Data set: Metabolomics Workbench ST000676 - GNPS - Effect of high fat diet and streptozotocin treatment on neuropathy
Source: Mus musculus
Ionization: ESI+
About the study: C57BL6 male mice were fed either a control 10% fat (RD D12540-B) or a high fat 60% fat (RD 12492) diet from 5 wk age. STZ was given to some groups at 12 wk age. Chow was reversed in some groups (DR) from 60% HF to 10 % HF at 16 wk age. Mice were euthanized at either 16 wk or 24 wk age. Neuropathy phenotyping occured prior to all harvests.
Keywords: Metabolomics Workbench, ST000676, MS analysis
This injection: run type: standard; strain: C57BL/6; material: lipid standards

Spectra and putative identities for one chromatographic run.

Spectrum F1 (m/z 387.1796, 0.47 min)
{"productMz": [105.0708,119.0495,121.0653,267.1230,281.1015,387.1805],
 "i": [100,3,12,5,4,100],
 "assignment": ["C8H9+","","C8H9O+","C14H19O5+ (loss of C8H8O)","C14H17O6+ (loss of C8H10)","C22H27O6+ precursor"]}
What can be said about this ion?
Likely formula C22H26O6 ([M+H]+, ion C22H27O6+).
Possible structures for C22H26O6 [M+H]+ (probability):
- Cc1ccc(C2OC3COC(c4ccc(C)cc4)OC3C(C(O)CO)O2)cc1, p=51%
- Cc1ccc(C2OCC(C3OC(c4ccc(C)cc4)OC3C(O)CO)O2)cc1, p=5%
- Cc1ccc(C2OCC(C(O)C(O)C3COC(c4ccc(C)cc4)O3)O2)cc1, p=4%
- none of these, p=40%

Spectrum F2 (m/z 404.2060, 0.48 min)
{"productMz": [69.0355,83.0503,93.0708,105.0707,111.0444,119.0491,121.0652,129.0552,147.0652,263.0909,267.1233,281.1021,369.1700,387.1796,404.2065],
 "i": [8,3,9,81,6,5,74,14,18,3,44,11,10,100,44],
 "assignment": ["","","","C8H9+","C6H7O2+","C8H7O+","C8H9O+","C6H9O3+","C6H11O4+","","C14H19O5+ (loss of C8H11NO)","C14H17O6+ (loss of C8H13N)","C22H25O5+ (loss of H2O + NH3)","C22H27O6+ (loss of NH3)","C22H30NO6+ precursor"]}
Identity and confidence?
Likely formula C22H26O6 ([M+NH4]+, ion C22H30NO6+).
Possible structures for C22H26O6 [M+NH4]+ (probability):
- Cc1ccc(C2OC3COC(c4ccc(C)cc4)OC3C(C(O)CO)O2)cc1, p=47%
- Cc1cccc(C2OC3COC(c4cccc(C)c4)OC3C(C(O)CO)O2)c1, p=6%
- Cc1ccccc1C1OC2COC(c3ccccc3C)OC2C(C(O)CO)O1, p=5%
- Cc1ccc(C2OCC(C3OC(c4ccc(C)cc4)OC3C(O)CO)O2)cc1, p=4%
- none of these, p=38%

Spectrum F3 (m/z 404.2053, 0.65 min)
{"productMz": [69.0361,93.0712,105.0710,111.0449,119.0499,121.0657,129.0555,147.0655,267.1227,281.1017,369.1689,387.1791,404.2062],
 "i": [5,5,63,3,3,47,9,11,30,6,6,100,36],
 "assignment": ["","","","","","C8H9O+","C6H9O3+","C6H11O4+","C14H19O5+ (loss of C8H11NO)","C14H17O6+ (loss of C8H13N)","C22H25O5+ (loss of H2O + NH3)","C22H27O6+ (loss of NH3)","C22H30NO6+ precursor"]}
What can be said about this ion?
Likely formula C22H26O6 ([M+NH4]+, ion C22H30NO6+).
Possible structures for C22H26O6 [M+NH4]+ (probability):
- Cc1ccc(C2OC3COC(c4ccc(C)cc4)OC3C(C(O)CO)O2)cc1, p=47%
- Cc1cccc(C2OC3COC(c4cccc(C)c4)OC3C(C(O)CO)O2)c1, p=6%
- Cc1ccccc1C1OC2COC(c3ccccc3C)OC2C(C(O)CO)O1, p=5%
- Cc1ccc(C2OCC(C3OC(c4ccc(C)cc4)OC3C(O)CO)O2)cc1, p=4%
- none of these, p=38%

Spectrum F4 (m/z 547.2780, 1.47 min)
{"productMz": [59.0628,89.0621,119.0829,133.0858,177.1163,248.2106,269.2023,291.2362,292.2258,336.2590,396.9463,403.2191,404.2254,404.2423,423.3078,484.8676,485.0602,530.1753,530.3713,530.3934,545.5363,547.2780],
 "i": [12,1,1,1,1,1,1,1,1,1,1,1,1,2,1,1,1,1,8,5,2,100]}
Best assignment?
Unassigned.

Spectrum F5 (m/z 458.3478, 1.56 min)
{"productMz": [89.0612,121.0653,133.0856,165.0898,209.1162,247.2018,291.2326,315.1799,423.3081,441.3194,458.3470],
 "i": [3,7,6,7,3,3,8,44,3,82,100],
 "assignment": ["","C8H9O+","","","","","","C16H27O6+ (loss of C9H21N)","","C25H45O6+ (loss of NH3)","C25H48NO6+ precursor"]}
Best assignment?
Likely formula C25H44O6 ([M+NH4]+, ion C25H48NO6+).
Possible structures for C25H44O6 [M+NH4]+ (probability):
- CCCCCCC(C)(C)c1ccc(OCCOCCOCCOCCOCCO)cc1, p=50%
- CCCCCCCCCc1ccc(OCCOCCOCCOCCOCCO)cc1, p=6%
- CCC(C)CCC(CC)c1ccc(OCCOCCOCCOCCOCCO)cc1, p=4%
- CCCCCC(C)(CC)c1ccc(OCCOCCOCCOCCOCCO)cc1, p=4%
- none of these, p=36%

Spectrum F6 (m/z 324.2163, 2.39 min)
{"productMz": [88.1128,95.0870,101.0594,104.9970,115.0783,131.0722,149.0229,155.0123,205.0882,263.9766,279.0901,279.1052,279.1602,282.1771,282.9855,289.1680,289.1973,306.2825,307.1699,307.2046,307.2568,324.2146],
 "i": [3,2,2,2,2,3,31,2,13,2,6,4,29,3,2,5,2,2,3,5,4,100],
 "assignment": ["C5H14N+","","C5H9O2+","","","C9H9N+•","C8H5O3+ (loss of C10H25NO)","","","","","","C16H23O4+ (loss of C2H7N)","","","","","","","","","C18H30NO4+ precursor"]}
Identity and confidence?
Ion formula C18H30NO4+; adduct and structure open.

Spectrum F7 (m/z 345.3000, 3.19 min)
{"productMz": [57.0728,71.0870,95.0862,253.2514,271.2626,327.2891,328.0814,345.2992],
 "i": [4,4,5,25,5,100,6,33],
 "assignment": ["","","C7H11+","C17H33O+ (loss of C3H8O3)","C17H35O2+ (loss of C3H6O2)","C20H39O3+ (loss of H2O)","","C20H41O4+ precursor"]}
Identity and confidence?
Ion formula C20H41O4+; adduct and structure open.

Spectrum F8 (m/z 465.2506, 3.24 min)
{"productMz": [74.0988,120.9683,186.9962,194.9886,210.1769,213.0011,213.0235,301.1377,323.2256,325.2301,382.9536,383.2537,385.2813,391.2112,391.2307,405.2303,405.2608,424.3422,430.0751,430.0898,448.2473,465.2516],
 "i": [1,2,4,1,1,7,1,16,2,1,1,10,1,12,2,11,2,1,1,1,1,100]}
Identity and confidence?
Unknown.

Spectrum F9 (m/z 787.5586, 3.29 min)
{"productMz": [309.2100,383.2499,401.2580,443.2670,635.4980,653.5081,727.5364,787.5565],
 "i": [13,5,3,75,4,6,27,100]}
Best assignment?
Not annotated.

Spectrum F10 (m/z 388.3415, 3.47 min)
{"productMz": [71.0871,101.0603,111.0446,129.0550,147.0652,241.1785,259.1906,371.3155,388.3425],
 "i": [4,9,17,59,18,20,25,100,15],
 "assignment": ["","C5H9O2+","C6H7O2+","C6H9O3+","C6H11O4+","","C14H27O4+ (loss of C8H19N)","C22H43O4+ (loss of NH3)","C22H46NO4+ precursor"]}
Annotation?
Ion formula C22H46NO4+; adduct and structure open.

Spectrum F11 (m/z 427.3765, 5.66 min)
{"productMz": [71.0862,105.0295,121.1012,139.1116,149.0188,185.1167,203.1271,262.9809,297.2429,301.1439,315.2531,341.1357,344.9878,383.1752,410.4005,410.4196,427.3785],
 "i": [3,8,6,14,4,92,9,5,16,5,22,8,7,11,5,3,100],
 "assignment": ["","","C9H13+","C9H15O+","","C10H17O3+","C10H19O4+","","C18H33O3+ (loss of C8H18O)","","C18H35O4+ (loss of C8H16)","","","","","","C26H51O4+ precursor"]}
Which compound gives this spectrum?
Likely formula C26H50O4 ([M+H]+, ion C26H51O4+).
Possible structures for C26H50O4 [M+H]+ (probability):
- Dioctyl sebacate, CCCCCCCCOC(=O)CCCCCCCCC(=O)OCCCCCCCC, p=30%
- bis (2ethylhexyl) sebacate, CCCCC(CC)COC(=O)CCCCCCCCC(=O)OCC(CC)CCCC, p=14%
- bis(6-methylheptyl) decanedioate, CC(C)CCCCCOC(=O)CCCCCCCCC(=O)OCCCCCC(C)C, p=4%
- none of these, p=52%

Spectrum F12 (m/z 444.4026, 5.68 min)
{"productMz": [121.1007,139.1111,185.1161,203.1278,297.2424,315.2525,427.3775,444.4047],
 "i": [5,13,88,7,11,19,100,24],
 "assignment": ["C9H13+","C9H15O+","C10H17O3+","C10H19O4+","","C18H35O4+ (loss of C8H19N)","C26H51O4+ (loss of NH3)","C26H54NO4+ precursor"]}
Identity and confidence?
Ion formula C26H54NO4+; adduct and structure open.

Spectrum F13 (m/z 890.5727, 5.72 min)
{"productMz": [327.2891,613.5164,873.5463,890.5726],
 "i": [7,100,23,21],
 "assignment": ["C20H39O3+","C40H69O4+","C46H82O13P+ (loss of NH3)","C46H85NO13P+ precursor"]}
What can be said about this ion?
Likely formula C46H81O13P ([M+NH4]+, ion C46H85NO13P+).

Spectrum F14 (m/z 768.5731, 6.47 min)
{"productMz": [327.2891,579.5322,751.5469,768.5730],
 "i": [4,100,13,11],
 "assignment": ["","C37H71O4+ (loss of C3H12NO6P)","C40H80O10P+ (loss of NH3)","C40H83NO10P+ precursor"]}
What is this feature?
Level 3: PG 34:0 | C40H79O10P | [M+NH4]+. Sum composition; the individual chains are not resolved.

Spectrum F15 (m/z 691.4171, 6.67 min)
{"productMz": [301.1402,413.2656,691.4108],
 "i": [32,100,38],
 "assignment": ["C16H22NaO4+","C24H38NaO4+","C40H60NaO8+ precursor"]}
Which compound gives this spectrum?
Ion formula C40H60NaO8+; adduct and structure open.

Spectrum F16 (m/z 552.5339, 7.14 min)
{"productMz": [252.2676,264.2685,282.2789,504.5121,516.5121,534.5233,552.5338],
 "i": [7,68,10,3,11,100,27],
 "assignment": ["C17H34N+","C18H34N+","C18H36NO+","","C35H66NO+ (loss of 2 H2O)","C35H68NO2+ (loss of H2O)","C35H70NO3+ precursor"]}
Best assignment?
Head-group and chain ions give ceramide: Cer 18:1;O2/17:0, C35H69NO3, [M+H]+. Double-bond positions are not determined.

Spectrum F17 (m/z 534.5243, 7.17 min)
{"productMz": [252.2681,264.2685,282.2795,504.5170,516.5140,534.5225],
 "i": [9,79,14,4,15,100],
 "assignment": ["C17H34N+","C18H34N+","C18H36NO+","","C35H66NO+ (loss of H2O)","C35H68NO2+ precursor"]}
Identity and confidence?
Ion formula C35H68NO2+; adduct and structure open.

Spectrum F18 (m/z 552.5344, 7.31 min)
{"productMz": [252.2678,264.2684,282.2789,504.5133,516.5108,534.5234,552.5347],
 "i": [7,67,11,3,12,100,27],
 "assignment": ["C17H34N+","C18H34N+","C18H36NO+","","C35H66NO+ (loss of 2 H2O)","C35H68NO2+ (loss of H2O)","C35H70NO3+ precursor"]}
Best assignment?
Head-group and chain ions give ceramide: Cer 18:1;O2/17:0, C35H69NO3, [M+H]+.

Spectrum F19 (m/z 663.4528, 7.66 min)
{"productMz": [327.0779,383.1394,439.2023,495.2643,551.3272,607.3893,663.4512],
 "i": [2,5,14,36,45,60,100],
 "assignment": ["","C22H24O4P+","C26H32O4P+","C30H40O4P+ (loss of C12H24)","C34H48O4P+ (loss of C8H16)","C38H56O4P+ (loss of C4H8)","C42H64O4P+ precursor"]}
Annotation?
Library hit: Tris(2,4-di-tert-butylphenyl)phosphate; C42H63O4P; [M+H]+; CC(C)(C)c1ccc(OP(=O)(Oc2ccc(C(C)(C)C)cc2C(C)(C)C)Oc2ccc(C(C)(C)C)cc2C(C)(C)C)c(C(C)(C)C)c1. No standard was run, so an isomer is possible.

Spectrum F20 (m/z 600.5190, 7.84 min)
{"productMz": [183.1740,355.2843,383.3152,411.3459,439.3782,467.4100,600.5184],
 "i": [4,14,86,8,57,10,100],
 "assignment": ["C12H23O+","C21H39O4+","C23H43O4+","C25H47O4+ (loss of C10H23NO2)","C27H51O4+ (loss of C8H19NO2)","C29H55O4+ (loss of C6H15NO2)","C35H70NO6+ precursor"]}
Best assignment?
Level 3: TG 32:0 | C35H66O6 | [M+NH4]+.
